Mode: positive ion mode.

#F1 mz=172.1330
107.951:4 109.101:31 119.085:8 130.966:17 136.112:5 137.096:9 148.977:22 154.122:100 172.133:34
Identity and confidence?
Tentative: gabapentin (C9H17NO2, [M+H]+), NCC1(CC(=O)O)CCCCC1, or a close isomer. Compound class: Organic acids and derivatives > Carboxylic acids and derivatives. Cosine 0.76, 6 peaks. Eluted at 2.0 min.
Peaks: m/z 109.101 C8H13+ loss of CH5NO2; m/z 119.085 C9H11+ loss of 2 H2O + NH3; m/z 136.112 C9H14N+ loss of 2 H2O; m/z 137.096 C9H13O+ loss of H2O + NH3; m/z 154.122 C9H16NO+ loss of H2O; m/z 172.133 C9H18NO2+ precursor

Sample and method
The study covers: Homo sapiens, Felis catus
Mass spectrometer: qExactive
Preparation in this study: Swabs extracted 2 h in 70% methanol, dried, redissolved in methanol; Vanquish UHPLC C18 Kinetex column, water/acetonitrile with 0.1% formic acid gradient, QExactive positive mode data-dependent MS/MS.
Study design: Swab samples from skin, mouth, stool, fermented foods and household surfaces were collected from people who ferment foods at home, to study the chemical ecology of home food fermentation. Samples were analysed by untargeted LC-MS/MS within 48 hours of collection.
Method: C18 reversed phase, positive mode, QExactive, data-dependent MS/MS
Extract: 70% methanol swab extract
Title: Fermentation Festival Samples GNPS
Accession: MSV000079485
